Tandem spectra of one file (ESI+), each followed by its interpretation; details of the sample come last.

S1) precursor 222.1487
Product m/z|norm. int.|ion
87.044|15|C4H7O2+
100.076|2|C5H10NO+
105.070|41|C8H9+
130.087|2|C6H12NO2+
136.112|13|C9H14N+
204.102|2|
222.149|100|C13H20NO2+ precursor
Annotation: The ion is C13H20NO2+. Eluted at 10.1 min.

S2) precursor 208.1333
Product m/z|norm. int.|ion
87.044|16|C4H7O2+
105.070|56|C8H9+
122.097|6|C8H12N+
190.051|2|
190.087|6|
190.123|14|C12H16NO+
208.133|100|C12H18NO2+ precursor
Annotation: The ion is C12H18NO2+. Eluted at 10.1 min.

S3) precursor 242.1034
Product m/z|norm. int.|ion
107.049|46|C7H7O+
136.062|100|C5H6N5+
214.217|7|
242.103|5|C12H12N5O+ precursor
Annotation: Ion C12H12N5O+, likely [M+H]+ of C12H11N5O; structure open. Eluted at 10.0 min.

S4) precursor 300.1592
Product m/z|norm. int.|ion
58.065|9|C3H8N+
136.062|2|
183.081|7|C13H11O+
193.065|1|
199.076|17|C13H11O2+
211.075|3|C14H11O2+
225.091|7|C15H13O2+
241.086|1|C15H13O3+
243.102|16|C15H15O3+
251.107|1|
282.124|1|
282.149|3|C18H20NO2+
300.160|100|C18H22NO3+ precursor
Annotation: Ion C18H22NO3+, likely [M+H]+ of C18H21NO3; structure open. Eluted at 9.9 min.
Possible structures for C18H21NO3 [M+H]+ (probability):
Codeine, COc1ccc2c3c1OC1C(O)C=CC4C(C2)N(C)CCC341: 0.27
COC1=CCC2C3Cc4ccc(O)c5c4C2(CCN3C)C1O5: 0.13
COc1ccc2c3c1OC1C(O)C=CC4C(C)N(C)C2CC341: 0.12
COc1cc2c(c3c1O3)CC1C3C=CC(O)CC23CCN1C: 0.09
Pseudocodeine, COc1ccc2c3c1OC1C=CC(O)C4C(C2)N(C)CCC314: 0.08
not listed: 0.31

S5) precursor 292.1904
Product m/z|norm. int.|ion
58.065|100|C3H8N+
121.065|23|C8H9O+
171.081|32|
181.098|3|
274.108|4|
274.144|4|
274.180|24|C17H24NO2+
292.190|17|C17H26NO3+ precursor
Annotation: Tentative composition C17H26NO3+. Eluted at 10.0 min.
Possible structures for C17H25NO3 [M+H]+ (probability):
COc1ccc(C(CN(C)C)C2(O)CCC(=O)CC2)cc1: 0.10
COc1ccc(C(CN(C)C)C2(O)C=CCC(O)C2)cc1: 0.05
COc1ccc(C(CN(C)C)C2(O)CCCCC2=O)cc1: 0.04
not listed: 0.81

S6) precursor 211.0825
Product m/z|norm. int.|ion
111.019|8|C4H3N2O2+
112.112|4|
151.062|4|C6H7N4O+
155.069|3|
179.057|3|
180.064|100|C7H8N4O2+•
181.072|13|C7H9N4O2+
211.083|30|C8H11N4O3+ precursor
Annotation: Ion C8H11N4O3+, likely [M+H]+ of C8H10N4O3; structure open. Eluted at 9.9 min.
Possible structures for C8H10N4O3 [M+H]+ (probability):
COn1c(=O)c2c(ncn2C)n(C)c1=O (in silico): 0.15
1-methoxy-3,8-dimethyl-7H-purine-2,6-dione, COn1c(=O)c2[nH]c(C)nc2n(C)c1=O: 0.07
6-methoxy-1,4-dimethylpyrazolo[4,5-d]pyrimidine-5,7-dione, COn1c(=O)c2c(cnn2C)n(C)c1=O: 0.05
not listed: 0.73

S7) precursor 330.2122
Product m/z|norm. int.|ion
57.034|27|C3H5O+
70.065|6|
87.044|8|C4H7O2+
89.060|47|C4H9O2+
101.060|100|C5H9O2+
107.071|7|C4H11O3+
123.044|8|C7H7O2+
133.086|9|C6H13O3+
145.086|48|C7H13O3+
151.096|8|C6H15O4+
158.000|6|
166.086|25|C9H12NO2+
207.123|9|
250.033|24|
257.068|8|
294.899|5|
305.795|5|
312.124|7|
Annotation: The ion is C13H32NO8+. Class: Glycerolipids. Eluted at 10.0 min.

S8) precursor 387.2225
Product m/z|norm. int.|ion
57.034|33|C3H5O+
59.049|10|C3H7O+
89.060|24|C4H9O2+
99.044|8|C5H7O2+
101.060|100|C5H9O2+
107.070|5|C4H11O3+
119.070|8|C5H11O3+
145.086|13|C7H13O3+
163.097|17|C7H15O4+
181.107|4|
Annotation: Ion C16H35O10+, likely [M+H]+ of C16H34O10; structure open. Eluted at 10.3 min.
Possible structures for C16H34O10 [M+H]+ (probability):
OCCOCCOCC(O)COCCOCC(O)COCCOCCO (in silico): 0.11
OCCOCC(COCCOCC(COCCO)OCCO)OCCO: 0.05
not listed: 0.84

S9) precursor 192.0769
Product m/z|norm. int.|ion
81.034|1|C5H5O+
83.024|2|C3H3N2O+
94.065|1|C6H8N+
105.034|1|C7H5O+
119.049|2|C8H7O+
121.076|2|C7H9N2+
122.060|5|C7H8NO+
124.076|2|C7H10NO+
146.097|1|
149.071|1|C8H9N2O+
150.092|1|
164.071|1|
164.082|3|C8H10N3O+
164.107|2|
174.092|2|
175.040|1|
177.053|2|C8H7N3O2+•
192.077|100|C9H10N3O2+ precursor
Annotation: The ion is C9H10N3O2+. Eluted at 10.1 min.

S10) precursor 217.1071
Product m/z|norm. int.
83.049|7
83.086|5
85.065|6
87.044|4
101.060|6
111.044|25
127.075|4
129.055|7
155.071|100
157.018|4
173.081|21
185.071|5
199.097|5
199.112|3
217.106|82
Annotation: Not annotated. Eluted at 10.2 min.

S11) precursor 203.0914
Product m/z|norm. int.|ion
55.055|11|C4H7+
57.034|18|C3H5O+
83.049|16|C5H7O+
101.060|62|C5H9O2+
111.044|100|C6H7O2+
123.081|4|C8H11O+
129.055|52|C6H9O3+
139.076|3|
144.998|3|
147.065|13|C6H11O4+
157.086|5|C8H13O3+
157.101|4|
161.096|5|
175.076|3|
175.112|4|
185.071|3|
203.091|46|C9H15O5+ precursor
Annotation: The ion is C9H15O5+. Eluted at 10.0 min.
Possible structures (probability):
6-(2,3-dihydroxypropoxy)-6-oxohexanoic acid, O=C(O)CCCCC(=O)OCC(O)CO as [M+H-H2O]+: 0.09
6-(oxiran-2-ylmethoxy)-6-oxohexanoic acid, O=C(O)CCCCC(=O)OCC1CO1 as [M+H]+: 0.03
O=C1CCCCC(=O)OCC(O)CO1 as [M+H]+ (in silico): 0.03
not listed: 0.85

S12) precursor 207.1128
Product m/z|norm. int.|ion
106.065|3|C7H8N+
119.086|3|C9H11+
120.081|3|C8H10N+
123.092|2|C7H11N2+
147.081|4|C10H11O+
147.117|3|
148.076|9|C9H10NO+
149.097|3|C10H13O+
161.071|4|C9H9N2O+
161.096|4|
165.092|3|C10H13O2+
165.103|19|C9H13N2O+
166.087|5|C9H12NO2+
189.066|3|
189.091|3|
189.102|9|C11H13N2O+
189.128|3|
207.113|100|C11H15N2O2+ precursor
Annotation: Ion C11H15N2O2+, likely [M+H]+ of C11H14N2O2; structure open. Eluted at 10.2 min.

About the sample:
Acquired on: Q Exactive HF
Study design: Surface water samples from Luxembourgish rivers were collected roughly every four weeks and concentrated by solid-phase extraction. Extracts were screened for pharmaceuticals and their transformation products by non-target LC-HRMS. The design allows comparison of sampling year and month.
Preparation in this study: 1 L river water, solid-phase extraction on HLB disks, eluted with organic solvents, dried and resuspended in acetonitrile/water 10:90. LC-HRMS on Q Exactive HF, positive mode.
Sample metadata: material: river surface water; extract: solid-phase extraction (HLB disk), acetonitrile/water 10:90; method: LC-HRMS Q Exactive HF, positive mode; setting: river, Luxembourg monitoring
Title: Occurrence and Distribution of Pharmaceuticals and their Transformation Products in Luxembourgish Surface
